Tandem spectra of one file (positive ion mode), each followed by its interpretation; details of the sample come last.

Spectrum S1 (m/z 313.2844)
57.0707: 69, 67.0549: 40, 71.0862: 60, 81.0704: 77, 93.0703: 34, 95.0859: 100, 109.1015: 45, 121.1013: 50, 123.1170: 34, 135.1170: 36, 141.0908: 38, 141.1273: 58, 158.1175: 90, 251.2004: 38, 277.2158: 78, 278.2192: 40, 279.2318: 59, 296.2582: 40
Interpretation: Ion formula C18H37N2O2+; adduct and structure open. This ion alone may not settle the call. Estimated probability 0.92. It comes off at 284 s.
Fragment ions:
57.0707 = C4H9+
67.0549 = C5H7+
71.0862 = C5H11+
81.0704 = C6H9+
93.0703 = C7H9+
95.0859 = C7H11+
109.1015 = C8H13+
121.1013 = C9H13+
123.1170 = C9H15+
135.1170 = C10H15+
141.0908 = C8H13O2+
141.1273 = C9H17O+
158.1175 = C8H16NO2+
296.2582 = C18H34NO2+ (NH3 lost)

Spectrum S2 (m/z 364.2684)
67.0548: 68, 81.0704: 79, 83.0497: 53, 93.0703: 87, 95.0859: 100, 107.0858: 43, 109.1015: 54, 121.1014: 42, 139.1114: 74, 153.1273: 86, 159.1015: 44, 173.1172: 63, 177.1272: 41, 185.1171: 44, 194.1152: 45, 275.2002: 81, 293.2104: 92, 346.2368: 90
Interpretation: Ion formula C18H38NO6+; adduct and structure open. Estimated probability 1.00. It comes off at 205 s.
Fragment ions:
67.0548 = C5H7+
81.0704 = C6H9+
83.0497 = C5H7O+
93.0703 = C7H9+
95.0859 = C7H11+
107.0858 = C8H11+
109.1015 = C8H13+
121.1014 = C9H13+
139.1114 = C9H15O+
153.1273 = C10H17O+
159.1015 = C8H15O3+
173.1172 = C9H17O3+
177.1272 = C12H17O+
185.1171 = C10H17O3+

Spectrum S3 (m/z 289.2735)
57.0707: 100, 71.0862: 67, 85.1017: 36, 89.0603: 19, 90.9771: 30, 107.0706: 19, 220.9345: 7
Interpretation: Ion C17H37O3+, likely [M+H]+ of C17H36O3; structure open. Class: Organooxygen compounds. Estimated probability 0.96. It comes off at 365 s.
Fragment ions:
57.0707 = C4H9+
71.0862 = C5H11+
85.1017 = C6H13+
107.0706 = C4H11O3+
Candidates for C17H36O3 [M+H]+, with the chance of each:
2-(2-tridecoxyethoxy)ethanol, CCCCCCCCCCCCCOCCOCCO, p=30%
2-[2-(11-methyldodecoxy)ethoxy]ethanol, CC(C)CCCCCCCCCCOCCOCCO, p=4%
something else, p=66%

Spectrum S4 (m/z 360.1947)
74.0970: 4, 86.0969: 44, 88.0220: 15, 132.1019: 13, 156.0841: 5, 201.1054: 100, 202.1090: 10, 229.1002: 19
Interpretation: Ion C16H30N3O4S+, likely [M+H]+ of C16H29N3O4S; structure open. Estimated probability 0.97. It comes off at 178 s.
Fragment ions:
74.0970 = C4H12N+
86.0969 = C5H12N+
88.0220 = C3H6NS+
132.1019 = C6H14NO2+
156.0841 = C8H14NS+
201.1054 = C9H17N2OS+
229.1002 = C10H17N2O2S+

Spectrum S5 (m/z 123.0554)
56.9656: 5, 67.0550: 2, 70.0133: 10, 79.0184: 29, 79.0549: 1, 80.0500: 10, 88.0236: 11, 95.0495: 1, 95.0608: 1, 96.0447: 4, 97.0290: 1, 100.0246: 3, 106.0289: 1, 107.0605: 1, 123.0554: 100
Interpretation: Ion C6H7N2O+, likely [M+H]+ of C6H6N2O; structure open. Estimated probability 0.93. It comes off at 29 s.
Fragment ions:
67.0550 = C5H7+ (CN2O lost)
79.0184 = C5H3O+ (CH4N2 lost)
80.0500 = C5H6N+ (HNCO lost)
95.0608 = C5H7N2+ (CO lost)
96.0447 = C5H6NO+ (HCN lost)
106.0289 = C6H4NO+ (NH3 lost)
123.0554 = precursor
Candidates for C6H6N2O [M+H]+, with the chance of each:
Nicotinamide, NC(=O)c1cccnc1, p=40%
something else, p=60%

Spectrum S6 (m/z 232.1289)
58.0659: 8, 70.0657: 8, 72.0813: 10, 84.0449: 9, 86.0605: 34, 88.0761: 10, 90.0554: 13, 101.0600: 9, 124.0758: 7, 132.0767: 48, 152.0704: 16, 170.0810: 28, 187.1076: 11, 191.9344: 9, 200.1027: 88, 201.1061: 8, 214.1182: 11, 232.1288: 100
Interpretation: Ion formula C9H18N3O4+; adduct and structure open. Estimated probability 0.91. It comes off at 25 s.
Fragment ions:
58.0659 = C3H8N+
70.0657 = C4H8N+
72.0813 = C4H10N+
84.0449 = C4H6NO+
86.0605 = C4H8NO+
88.0761 = C4H10NO+
90.0554 = C3H8NO2+
101.0600 = C5H9O2+
124.0758 = C7H10NO+
132.0767 = C4H10N3O2+
152.0704 = C8H10NO2+ (CH8N2O2 lost)
170.0810 = C8H12NO3+ (CH6N2O lost)
187.1076 = C8H15N2O3+ (CH3NO lost)
200.1027 = C8H14N3O3+ (CH4O lost)
214.1182 = C9H16N3O3+ (H2O lost)
232.1288 = precursor

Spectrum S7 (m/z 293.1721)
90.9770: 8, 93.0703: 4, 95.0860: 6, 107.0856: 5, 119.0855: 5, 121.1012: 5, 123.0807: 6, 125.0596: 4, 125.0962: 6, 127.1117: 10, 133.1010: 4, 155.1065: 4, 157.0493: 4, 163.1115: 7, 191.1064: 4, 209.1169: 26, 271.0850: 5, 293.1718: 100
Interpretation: Ion formula C15H26NaO4+; adduct and structure open. This ion alone may not settle the call. Estimated probability 0.93. It comes off at 216 s.
Fragment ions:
93.0703 = C7H9+
95.0860 = C7H11+
107.0856 = C8H11+
119.0855 = C9H11+
121.1012 = C9H13+
123.0807 = C8H11O+
125.0596 = C7H9O2+
125.0962 = C8H13O+
127.1117 = C8H15O+
133.1010 = C10H13+
155.1065 = C9H15O2+
157.0493 = C7H9O4+
163.1115 = C11H15O+
191.1064 = C12H15O2+
209.1169 = C12H17O3+ (C3H9NaO lost)
293.1718 = precursor

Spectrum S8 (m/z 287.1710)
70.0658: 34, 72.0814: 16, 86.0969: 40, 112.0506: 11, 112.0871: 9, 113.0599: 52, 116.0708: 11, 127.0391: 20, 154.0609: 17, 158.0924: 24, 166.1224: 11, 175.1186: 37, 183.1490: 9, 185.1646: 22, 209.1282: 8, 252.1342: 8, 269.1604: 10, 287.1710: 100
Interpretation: Ion C12H23N4O4+, likely [M+H]+ of C12H22N4O4; structure open. Estimated probability 0.96. It comes off at 31 s.
Fragment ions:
70.0658 = C4H8N+
72.0814 = C4H10N+
86.0969 = C5H12N+
112.0506 = C4H6N3O+
112.0871 = C5H10N3+
113.0599 = C6H9O2+
116.0708 = C5H10NO2+
127.0391 = C6H7O3+
154.0609 = C6H8N3O2+
158.0924 = C6H12N3O2+
166.1224 = C10H16NO+
175.1186 = C6H15N4O2+
183.1490 = C10H19N2O+
185.1646 = C10H21N2O+
209.1282 = C11H17N2O2+ (CH6N2O2 lost)
252.1342 = C12H18N3O3+ (H2O + NH3 lost)
287.1710 = precursor
Candidates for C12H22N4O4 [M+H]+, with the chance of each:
CC(=O)CCCC(=O)NC(CCCNC(=N)N)C(=O)O (in silico), p=12%
CCC(=O)CCC(=O)NC(CCCNC(=N)N)C(=O)O (in silico), p=3%
something else, p=85%

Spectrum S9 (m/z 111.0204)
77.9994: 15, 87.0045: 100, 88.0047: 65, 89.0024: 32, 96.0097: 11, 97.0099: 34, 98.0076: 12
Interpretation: Unassigned. It comes off at 343 s.

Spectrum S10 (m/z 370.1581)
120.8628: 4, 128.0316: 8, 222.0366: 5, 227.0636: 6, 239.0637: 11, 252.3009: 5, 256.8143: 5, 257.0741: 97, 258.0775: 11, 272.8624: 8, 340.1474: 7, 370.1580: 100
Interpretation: Ion C14H25N3NaO7+, likely [M+Na]+ of C14H25N3O7; structure open. Estimated probability 0.94. It comes off at 57 s.
Fragment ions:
128.0316 = C3H7NNaO3+
222.0366 = C5H8N3O7+
227.0636 = C7H12N2NaO5+
239.0637 = C8H12N2NaO5+
257.0741 = C8H14N2NaO6+
370.1580 = precursor

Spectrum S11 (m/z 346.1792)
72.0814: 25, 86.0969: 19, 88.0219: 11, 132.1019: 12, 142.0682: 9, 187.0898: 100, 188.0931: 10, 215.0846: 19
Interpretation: Ion C15H28N3O4S+, likely [M+H]+ of C15H27N3O4S; structure open. Estimated probability 0.99. It comes off at 158 s.
Fragment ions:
72.0814 = C4H10N+
86.0969 = C5H12N+
88.0219 = C3H6NS+
132.1019 = C6H14NO2+
142.0682 = C7H12NS+
187.0898 = C8H15N2OS+
215.0846 = C9H15N2O2S+
Candidates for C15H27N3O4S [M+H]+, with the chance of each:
CC(C)CC(NC(=O)C(NC(=O)C1CSCN1)C(C)C)C(=O)O, p=23%
CCC(C)C(NC(=O)C(NC(=O)C1CSCN1)C(C)C)C(=O)O (in silico), p=7%
something else, p=70%

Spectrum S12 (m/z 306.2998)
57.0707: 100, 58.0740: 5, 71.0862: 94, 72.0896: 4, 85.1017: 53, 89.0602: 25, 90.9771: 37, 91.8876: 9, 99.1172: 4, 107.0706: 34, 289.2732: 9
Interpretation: Ion C17H40NO3+, likely [M+NH4]+ of C17H36O3; structure open. Class: Organooxygen compounds. Estimated probability 0.95. It comes off at 364 s.
Fragment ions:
57.0707 = C4H9+
71.0862 = C5H11+
85.1017 = C6H13+
99.1172 = C7H15+
107.0706 = C4H11O3+
Candidates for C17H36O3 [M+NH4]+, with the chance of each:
2-[2-(11-methyldodecoxy)ethoxy]ethanol, CC(C)CCCCCCCCCCOCCOCCO, p=7%
2-(2-tridecoxyethoxy)ethanol, CCCCCCCCCCCCCOCCOCCO, p=6%
something else, p=87%

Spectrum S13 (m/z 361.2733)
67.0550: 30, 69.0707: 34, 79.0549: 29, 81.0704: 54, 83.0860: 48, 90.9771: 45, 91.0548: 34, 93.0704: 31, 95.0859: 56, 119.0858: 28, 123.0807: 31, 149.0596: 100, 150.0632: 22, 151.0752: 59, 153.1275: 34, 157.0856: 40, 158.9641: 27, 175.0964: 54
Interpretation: Ion formula C23H37O3+; adduct and structure open. Estimated probability 0.99. It comes off at 300 s.
Fragment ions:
67.0550 = C5H7+
69.0707 = C5H9+
79.0549 = C6H7+
81.0704 = C6H9+
83.0860 = C6H11+
91.0548 = C7H7+
93.0704 = C7H9+
95.0859 = C7H11+
119.0858 = C9H11+
123.0807 = C8H11O+
149.0596 = C9H9O2+
151.0752 = C9H11O2+
153.1275 = C10H17O+
157.0856 = C8H13O3+

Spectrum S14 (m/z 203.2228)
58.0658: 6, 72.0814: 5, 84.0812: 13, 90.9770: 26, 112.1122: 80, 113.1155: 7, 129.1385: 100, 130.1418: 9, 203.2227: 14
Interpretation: Level 2: Spermine | C10H26N4 | [M+H]+ | C(CCN)NCCCCNCCCN. It comes off at 13 s.
Fragment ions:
58.0658 = C3H8N+
72.0814 = C4H10N+
84.0812 = C5H10N+
129.1385 = C7H17N2+ (piece *CCCCNCCCN)
203.2227 = precursor

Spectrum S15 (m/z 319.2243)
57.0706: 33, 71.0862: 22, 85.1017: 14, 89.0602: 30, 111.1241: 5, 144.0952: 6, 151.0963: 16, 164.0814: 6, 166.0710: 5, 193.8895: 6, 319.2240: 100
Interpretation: Ion formula C18H32NaO3+; adduct and structure open. This ion alone may not settle the call. Estimated probability 0.96. It comes off at 350 s.
Fragment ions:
57.0706 = C4H9+
71.0862 = C5H11+
85.1017 = C6H13+
319.2240 = precursor

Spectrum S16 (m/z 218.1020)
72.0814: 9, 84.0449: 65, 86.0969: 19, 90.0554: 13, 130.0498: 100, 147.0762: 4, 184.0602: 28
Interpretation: Ion C9H16NO5+, likely [M+H]+ of C9H15NO5; structure open. Estimated probability 0.99. It comes off at 19 s.
Fragment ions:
72.0814 = C4H10N+
84.0449 = C4H6NO+
86.0969 = C5H12N+
90.0554 = C3H8NO2+
130.0498 = C5H8NO3+ (C4H8O2 lost)
184.0602 = C8H10NO4+ (CH6O lost)

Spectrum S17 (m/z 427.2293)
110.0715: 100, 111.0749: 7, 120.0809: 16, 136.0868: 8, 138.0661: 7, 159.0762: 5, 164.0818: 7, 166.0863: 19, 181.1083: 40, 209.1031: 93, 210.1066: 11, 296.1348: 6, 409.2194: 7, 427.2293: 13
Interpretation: Ion C18H31N6O6+, likely [M+H]+ of C18H30N6O6; structure open. Class: Polypeptides. Estimated probability 0.99. It comes off at 32 s.
Fragment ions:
110.0715 = C5H8N3+
120.0809 = C8H10N+
136.0868 = C7H10N3+
138.0661 = C6H8N3O+
159.0762 = C6H11N2O3+
164.0818 = C8H10N3O+
166.0863 = C9H12NO2+
409.2194 = C18H29N6O5+ (H2O lost)
427.2293 = precursor
Candidates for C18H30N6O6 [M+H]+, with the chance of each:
CCC(C)C(NC(=O)C(CO)NC(=O)C(Cc1cnc[nH]1)NC(=O)C(C)N)C(=O)O, p=4%
CC(C)CC(NC(=O)C(CO)NC(=O)C(C)NC(=O)C(N)Cc1cnc[nH]1)C(=O)O (in silico), p=4%
CCC(C)C(NC(=O)C(CO)NC(=O)C(C)NC(=O)C(N)Cc1cnc[nH]1)C(=O)O (in silico), p=3%
something else, p=89%

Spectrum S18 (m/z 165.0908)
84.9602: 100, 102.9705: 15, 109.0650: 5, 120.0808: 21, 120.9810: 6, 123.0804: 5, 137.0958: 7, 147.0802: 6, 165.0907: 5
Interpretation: Not annotated. It comes off at 98 s.

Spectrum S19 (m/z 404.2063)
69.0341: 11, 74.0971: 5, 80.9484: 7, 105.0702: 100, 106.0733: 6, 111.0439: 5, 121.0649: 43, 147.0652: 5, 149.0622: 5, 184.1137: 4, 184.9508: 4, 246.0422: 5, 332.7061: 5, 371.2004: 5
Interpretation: Ion C22H30NO6+, likely [M+NH4]+ of C22H26O6; structure open. Estimated probability 0.93. It comes off at 267 s.
Fragment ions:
69.0341 = C4H5O+
105.0702 = C8H9+
111.0439 = C6H7O2+
121.0649 = C8H9O+
147.0652 = C6H11O4+
Candidates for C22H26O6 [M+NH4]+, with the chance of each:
Cc1ccc(C2OC3COC(c4ccc(C)cc4)OC3C(C(O)CO)O2)cc1, p=47%
Cc1ccc(C2OCC(C(O)C(O)C3COC(c4ccc(C)cc4)O3)O2)cc1, p=9%
Cc1ccccc1C1OC2COC(c3ccccc3C)OC2C(C(O)CO)O1, p=4%
Cc1ccc(C2OCC(C3OC(c4ccc(C)cc4)OC3C(O)CO)O2)cc1, p=3%
something else, p=37%

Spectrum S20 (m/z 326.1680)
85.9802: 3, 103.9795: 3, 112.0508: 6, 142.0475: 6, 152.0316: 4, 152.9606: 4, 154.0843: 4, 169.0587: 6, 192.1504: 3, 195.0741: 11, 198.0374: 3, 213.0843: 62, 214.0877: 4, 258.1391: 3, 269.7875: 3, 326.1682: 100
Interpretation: Ion C13H25N3NaO5+, likely [M+Na]+ of C13H25N3O5; structure open. Estimated probability 0.95. It comes off at 65 s.
Fragment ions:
112.0508 = C4H6N3O+
142.0475 = C4H9NNaO3+
152.0316 = C5H7NNaO3+
154.0843 = C6H13NNaO2+
169.0587 = C5H10N2NaO3+
192.1504 = C11H18N3+
195.0741 = C7H12N2NaO3+
198.0374 = C6H9NNaO5+
213.0843 = C7H14N2NaO4+
326.1682 = precursor

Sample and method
Sample origin: Homo sapiens
Mass spectrometer: Q Exactive
Study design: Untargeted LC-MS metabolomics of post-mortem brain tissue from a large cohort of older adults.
Sample metadata: material: brain tissue
Title: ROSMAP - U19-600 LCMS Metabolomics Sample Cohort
Keywords: brain
